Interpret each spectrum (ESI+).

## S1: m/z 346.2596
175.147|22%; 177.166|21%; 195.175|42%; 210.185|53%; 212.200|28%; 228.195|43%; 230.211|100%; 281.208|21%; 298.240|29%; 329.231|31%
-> Composition C18H36NO5+; not identified further. Elutes at 804 s.
Annotated peaks: 175.147: C13H19+ | 195.175: C13H23O+ | 210.185: C13H24NO+ | 212.200: C13H26NO+ | 228.195: C13H26NO2+ | 230.211: C13H28NO2+ | 298.240: C17H32NO3+ (CH4O2 lost) | 329.231: C18H33O5+ (NH3 lost)

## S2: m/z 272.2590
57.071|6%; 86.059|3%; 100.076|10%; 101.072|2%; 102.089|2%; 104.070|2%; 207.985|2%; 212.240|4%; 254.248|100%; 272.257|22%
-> Ion C16H34NO2+, likely [M+H]+ of C16H33NO2; structure open. Elutes at 827 s.
Annotated peaks: 57.071: C4H9+ | 100.076: C5H10NO+ | 254.248: C16H32NO+ (H2O lost) | 272.257: C16H34NO2+ (precursor)
Structure candidates for C16H33NO2 [M+H]+, most likely first: 0.11 CCCCCCCCCCCCN1CCOC(O)C1 (in silico) | 0.89 not listed

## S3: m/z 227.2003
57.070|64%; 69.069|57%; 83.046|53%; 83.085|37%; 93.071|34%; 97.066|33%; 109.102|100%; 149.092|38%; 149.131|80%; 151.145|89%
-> Composition C14H27O2+; not identified further. Elutes at 840 s.
Annotated peaks: 57.070: C4H9+ | 69.069: C5H9+ | 83.085: C6H11+ | 93.071: C7H9+ | 97.066: C6H9O+ | 109.102: C8H13+ | 149.131: C11H17+ (C3H10O2 lost)
Structure candidates for C14H28O3 [M+H-H2O]+, most likely first: 0.11 hydroxytetradecanoate, CCCCCCCCCCCC(O)CC(=O)O | 0.89 not listed

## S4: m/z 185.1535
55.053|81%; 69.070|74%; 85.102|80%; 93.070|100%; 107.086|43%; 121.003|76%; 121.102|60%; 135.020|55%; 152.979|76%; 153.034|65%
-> Composition C11H21O2+; not identified further. Elutes at 880 s.
Annotated peaks: 55.053: C4H7+ | 69.070: C5H9+ | 85.102: C6H13+ | 93.070: C7H9+ (C4H12O2 lost) | 107.086: C8H11+ (C3H10O2 lost) | 121.102: C9H13+ (C2H8O2 lost)
Structure candidates for C11H20O2 [M+H]+, most likely first: 0.10 CCCCCCC1(C)CCC(=O)O1 | 0.07 delta-Undecalactone, CCCCCCC1CCCC(=O)O1 | 0.06 5-Hexyl-4-methyldihydrofuran-2(3H)-one, CCCCCCC1OC(=O)CC1C | 0.77 not listed

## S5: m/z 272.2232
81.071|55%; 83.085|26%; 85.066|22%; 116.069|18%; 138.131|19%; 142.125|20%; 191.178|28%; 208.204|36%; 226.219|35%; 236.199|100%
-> Composition C15H30NO3+; not identified further. Elutes at 881 s.
Annotated peaks: 81.071: C6H9+ | 83.085: C6H11+ | 85.066: C5H9O+ | 116.069: C5H10NO2+ | 191.178: C14H23+ (CH7NO3 lost) | 208.204: C14H26N+ (CH2O2 + H2O lost) | 226.219: C14H28NO+ (CH2O2 lost) | 236.199: C15H26NO+ (2 H2O lost)
Structure candidates for C15H29NO3 [M+H]+, most likely first: 0.14 5-amino-6-cyclohexyl-4-hydroxy-2-isopropyl-hexanoic acid, CC(C)C(CC(O)C(N)CC1CCCCC1)C(=O)O | 0.06 5-amino-4-oxo-2-pentyldecanoic acid, CCCCCC(N)C(=O)CC(CCCCC)C(=O)O | 0.80 not listed

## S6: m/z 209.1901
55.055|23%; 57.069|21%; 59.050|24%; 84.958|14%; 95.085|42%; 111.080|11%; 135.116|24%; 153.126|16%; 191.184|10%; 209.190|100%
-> Composition C14H25O+; not identified further. Elutes at 884 s.
Annotated peaks: 55.055: C4H7+ | 57.069: C4H9+ | 59.050: C3H7O+ | 95.085: C7H11+ | 111.080: C7H11O+ (C7H14 lost) | 135.116: C10H15+ (C4H10O lost) | 153.126: C10H17O+ (C4H8 lost) | 209.190: C14H25O+ (precursor)

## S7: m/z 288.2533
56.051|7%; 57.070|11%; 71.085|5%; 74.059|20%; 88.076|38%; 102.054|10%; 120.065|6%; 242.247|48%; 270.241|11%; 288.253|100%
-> Ion C16H34NO3+, likely [M+H]+ of C16H33NO3; structure open. Elutes at 892 s.
Annotated peaks: 56.051: C3H6N+ | 57.070: C4H9+ | 71.085: C5H11+ | 74.059: C3H8NO+ | 88.076: C4H10NO+ | 102.054: C4H8NO2+ | 120.065: C4H10NO3+ | 242.247: C15H32NO+ (CH2O2 lost) | 270.241: C16H32NO2+ (H2O lost) | 288.253: C16H34NO3+ (precursor)

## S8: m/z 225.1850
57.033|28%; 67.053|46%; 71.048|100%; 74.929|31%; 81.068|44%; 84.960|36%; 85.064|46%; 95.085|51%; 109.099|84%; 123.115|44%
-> Composition C14H25O2+; not identified further. Elutes at 894 s.
Annotated peaks: 57.033: C3H5O+ | 67.053: C5H7+ | 71.048: C4H7O+ | 81.068: C6H9+ | 85.064: C5H9O+ | 95.085: C7H11+

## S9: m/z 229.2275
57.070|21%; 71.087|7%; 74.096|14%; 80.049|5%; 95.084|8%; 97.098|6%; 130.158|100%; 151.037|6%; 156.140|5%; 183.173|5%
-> Ion C13H29N2O+, likely [M+H]+ of C13H28N2O; structure open. Elutes at 899 s.
Annotated peaks: 57.070: C4H9+ | 71.087: C5H11+ | 74.096: C4H12N+ | 80.049: C5H6N+ | 130.158: C8H20N+ (C5H9NO lost) | 183.173: C12H23O+ (CH6N2 lost)
Structure candidates for C13H28N2O [M+H]+, most likely first: 0.28 1,1,3-tributylurea, CCCCNC(=O)N(CCCC)CCCC | 0.72 not listed

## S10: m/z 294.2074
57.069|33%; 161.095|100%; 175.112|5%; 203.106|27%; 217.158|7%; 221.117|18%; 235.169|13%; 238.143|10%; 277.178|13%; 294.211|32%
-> Composition C17H28NO3+; not identified further. Elutes at 906 s.
Annotated peaks: 57.069: C4H9+ | 161.095: C11H13O+ | 175.112: C12H15O+ | 217.158: C15H21O+ (C2H7NO2 lost) | 221.117: C13H17O3+ (C4H11N lost) | 235.169: C15H23O2+ (C2H5NO lost) | 238.143: C13H20NO3+ (C4H8 lost) | 277.178: C17H25O3+ (NH3 lost)

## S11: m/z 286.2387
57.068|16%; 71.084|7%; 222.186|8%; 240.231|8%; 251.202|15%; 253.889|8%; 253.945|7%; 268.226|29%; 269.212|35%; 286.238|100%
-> Composition C16H32NO3+; not identified further. Elutes at 921 s.
Annotated peaks: 71.084: C5H11+ | 222.186: C14H24NO+ (C2H8O2 lost) | 240.231: C15H30NO+ (CH2O2 lost) | 251.202: C16H27O2+ (H2O + NH3 lost) | 268.226: C16H30NO2+ (H2O lost) | 269.212: C16H29O3+ (NH3 lost) | 286.238: C16H32NO3+ (precursor)

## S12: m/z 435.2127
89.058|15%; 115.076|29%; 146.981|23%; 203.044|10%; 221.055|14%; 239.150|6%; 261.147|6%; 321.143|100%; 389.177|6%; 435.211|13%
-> Ion C18H37NaO8P+, likely [M+Na]+ of C18H37O8P; structure open. Elutes at 926 s.
Annotated peaks: 115.076: C6H11O2+ | 146.981: C2H5NaO4P+ | 203.044: C6H13NaO4P+ | 261.147: C16H21O3+ | 435.211: C18H37NaO8P+ (precursor)
Structure candidates for C18H37O8P [M+Na]+, most likely first: 0.11 bis(2-butoxyethyl) 2-(4-oxobutoxy)ethyl phosphate, CCCCOCCOP(=O)(OCCOCCCC)OCCOCCCC=O | 0.08 CCCCOCCOP(=O)(OCCOCCCC)OCCOC(=O)CCC (in silico) | 0.03 CCCCOCCOP(=O)(OCCOCCCC)OCCOC(=O)C(C)C (in silico) | 0.78 not listed

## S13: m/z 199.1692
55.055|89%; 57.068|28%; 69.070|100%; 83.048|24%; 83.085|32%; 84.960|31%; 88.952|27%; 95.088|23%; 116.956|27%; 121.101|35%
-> Composition C12H23O2+; not identified further. Elutes at 929 s.
Annotated peaks: 55.055: C4H7+ | 57.068: C4H9+ | 69.070: C5H9+ | 83.048: C5H7O+ | 83.085: C6H11+ | 121.101: C9H13+ (C3H10O2 lost)
Structure candidates for C12H22O2 [M+H]+, most likely first: 0.11 Citronellyl acetate, CC(=O)OCCC(C)CCC=C(C)C | 0.10 Citronellyloxyacetaldehyde, CC(C)=CCCC(C)CCOCC=O | 0.05 5-Dodecanolide, CCCCCCCC1CCCC(=O)O1 | 0.74 not listed

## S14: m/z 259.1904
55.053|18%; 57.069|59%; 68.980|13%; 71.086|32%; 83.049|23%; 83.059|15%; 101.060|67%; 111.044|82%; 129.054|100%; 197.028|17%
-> Ion C14H27O4+, likely [M+H]+ of C14H26O4; structure open. Elutes at 931 s.
Annotated peaks: 55.053: C4H7+ | 57.069: C4H9+ | 71.086: C5H11+ | 83.049: C5H7O+ | 101.060: C5H9O2+ | 111.044: C6H7O2+ | 129.054: C6H9O3+
Structure candidates for C14H26O4 [M+H]+, most likely first: 0.20 Mono(2-ethylhexyl) adipate, CCCCC(CC)COC(=O)CCCCC(=O)O | 0.07 Diisobutyl adipate, CC(C)COC(=O)CCCCC(=O)OCC(C)C | 0.73 not listed

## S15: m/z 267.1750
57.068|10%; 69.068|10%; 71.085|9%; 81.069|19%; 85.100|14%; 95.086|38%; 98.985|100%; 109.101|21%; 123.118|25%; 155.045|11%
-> Ion C12H28O4P+, likely [M+H]+ of C12H27O4P; structure open. Elutes at 949 s.
Annotated peaks: 57.068: C4H9+ | 71.085: C5H11+ | 81.069: C6H9+ | 85.100: C6H13+ | 95.086: C7H11+ | 98.985: H4O4P+ | 109.101: C8H13+ | 123.118: C9H15+
Structure candidates for C12H27O4P [M+H]+, most likely first: 0.21 Dodecyl dihydrogen phosphate, CCCCCCCCCCCCOP(=O)(O)O | 0.79 not listed

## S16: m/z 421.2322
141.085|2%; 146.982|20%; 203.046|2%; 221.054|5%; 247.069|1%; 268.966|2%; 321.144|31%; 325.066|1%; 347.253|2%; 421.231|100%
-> Ion C18H39NaO7P+, likely [M+Na]+ of C18H39O7P; structure open. Elutes at 963 s.
Annotated peaks: 146.982: C2H5NaO4P+ | 221.054: C6H15NaO5P+ | 247.069: C8H17NaO5P+ | 321.144: C12H27NaO6P+ | 421.231: C18H39NaO7P+ (precursor)
Structure candidates for C18H39O7P [M+Na]+, most likely first: 0.17 Tri(butoxyethyl)phosphate, CCCCOCCOP(=O)(OCCOCCCC)OCCOCCCC | 0.83 not listed

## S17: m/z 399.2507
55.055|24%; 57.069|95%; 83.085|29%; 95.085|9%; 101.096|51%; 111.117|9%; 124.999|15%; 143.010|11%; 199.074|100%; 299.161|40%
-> Best structure, with high confidence: Tri(butoxyethyl)phosphate, CCCCOCCOP(=O)(OCCOCCCC)OCCOCCCC (C18H39O7P, [M+H]+). Elutes at 963 s.
Annotated peaks: 55.055: C4H7+ | 57.069: C4H9+ (piece *CCCC) | 83.085: C6H11+ | 95.085: C7H11+ | 101.096: C6H13O+ (piece *CCOCCCC) | 111.117: C8H15+ | 124.999: C2H6O4P+ | 143.010: C2H8O5P+ | 299.161: C12H28O6P+ (piece *OP(=O)(OCCOCCCC)OCCOCCCC)
Structure candidates for C18H39O7P [M+H]+, most likely first: 0.95 Tri(butoxyethyl)phosphate, CCCCOCCOP(=O)(OCCOCCCC)OCCOCCCC | 0.05 not listed

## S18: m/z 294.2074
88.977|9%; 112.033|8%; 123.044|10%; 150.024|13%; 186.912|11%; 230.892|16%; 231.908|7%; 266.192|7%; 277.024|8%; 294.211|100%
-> Unknown. Elutes at 969 s.

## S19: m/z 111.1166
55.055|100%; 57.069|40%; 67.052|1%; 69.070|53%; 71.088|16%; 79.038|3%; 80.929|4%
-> Composition C8H15+; not identified further. Possibly formed in the source. Elutes at 981 s.
Annotated peaks: 55.055: C4H7+ (C4H8 lost) | 57.069: C4H9+ (C4H6 lost) | 69.070: C5H9+ (C3H6 lost)

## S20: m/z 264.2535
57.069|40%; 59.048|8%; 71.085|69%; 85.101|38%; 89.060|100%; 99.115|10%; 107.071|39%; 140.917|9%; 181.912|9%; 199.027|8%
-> Ion C14H34NO3+, likely [M+NH4]+ of C14H30O3; structure open. Elutes at 985 s.
Annotated peaks: 57.069: C4H9+ | 59.048: C3H7O+ | 71.085: C5H11+ | 85.101: C6H13+ | 107.071: C4H11O3+
Structure candidates for C14H30O3 [M+NH4]+, most likely first: 0.13 2-(2-decoxyethoxy)ethanol, CCCCCCCCCCOCCOCCO | 0.10 2-[2-(7-methylnonoxy)ethoxy]ethanol, CCC(C)CCCCCCOCCOCCO | 0.05 2-[2-(8-methylnonoxy)ethoxy]ethanol, CC(C)CCCCCCCOCCOCCO | 0.03 2-[2-(3-methylnonoxy)ethoxy]ethanol, CCCCCCC(C)CCOCCOCCO | 0.03 CC(C)CCCC(C)CCOCCOCCO (in silico) | 0.66 not listed

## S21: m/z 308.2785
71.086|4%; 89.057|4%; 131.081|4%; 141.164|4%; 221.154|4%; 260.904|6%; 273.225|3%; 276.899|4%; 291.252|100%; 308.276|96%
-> Unassigned. Elutes at 988 s.

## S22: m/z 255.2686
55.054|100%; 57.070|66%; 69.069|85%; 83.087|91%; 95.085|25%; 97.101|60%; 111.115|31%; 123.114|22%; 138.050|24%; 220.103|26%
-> Composition C17H35O+; not identified further. Elutes at 1017 s.
Annotated peaks: 55.054: C4H7+ | 57.070: C4H9+ | 69.069: C5H9+ | 83.087: C6H11+ | 95.085: C7H11+ | 97.101: C7H13+

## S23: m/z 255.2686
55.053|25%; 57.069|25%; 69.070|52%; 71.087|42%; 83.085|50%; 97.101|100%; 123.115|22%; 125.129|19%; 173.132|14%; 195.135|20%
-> Composition C17H35O+; not identified further. Elutes at 1048 s.
Annotated peaks: 55.053: C4H7+ | 57.069: C4H9+ | 69.070: C5H9+ | 71.087: C5H11+ | 83.085: C6H11+ | 97.101: C7H13+

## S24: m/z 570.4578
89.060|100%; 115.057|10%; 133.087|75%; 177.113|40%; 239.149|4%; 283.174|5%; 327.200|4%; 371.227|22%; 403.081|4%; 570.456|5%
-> Ion C29H64NO9+, likely [M+NH4]+ of C29H60O9; structure open. Elutes at 1059 s.
Annotated peaks: 89.060: C4H9O2+ | 133.087: C6H13O3+ | 177.113: C8H17O4+ | 283.174: C12H27O7+ | 327.200: C14H31O8+ | 371.227: C16H35O9+ | 570.456: C29H64NO9+ (precursor)
Structure candidates for C29H60O9 [M+NH4]+, most likely first: 0.26 CCCCCCCCCCCC(C)OCCOCCOCCOCCOCCOCCOCCOCCO | 0.14 CCCCCCCCCCCCCOCCOCCOCCOCCOCCOCCOCCOCCO | 0.04 CCCCCCCCCCC(CC)OCCOCCOCCOCCOCCOCCOCCOCCO (in silico) | 0.03 CCCCCCC(CCCCCC)OCCOCCOCCOCCOCCOCCOCCOCCO (in silico) | 0.53 not listed

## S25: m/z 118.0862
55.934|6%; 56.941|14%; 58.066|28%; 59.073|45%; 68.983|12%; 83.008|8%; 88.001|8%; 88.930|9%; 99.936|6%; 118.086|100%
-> Composition C5H12NO2+; not identified further. Elutes at 1241 s.
Annotated peaks: 58.066: C3H8N+ (C2H4O2 lost) | 118.086: C5H12NO2+ (precursor)

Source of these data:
MS platform: 6545 Q-TOF LC/MS
Sample: run type: blank
Dataset: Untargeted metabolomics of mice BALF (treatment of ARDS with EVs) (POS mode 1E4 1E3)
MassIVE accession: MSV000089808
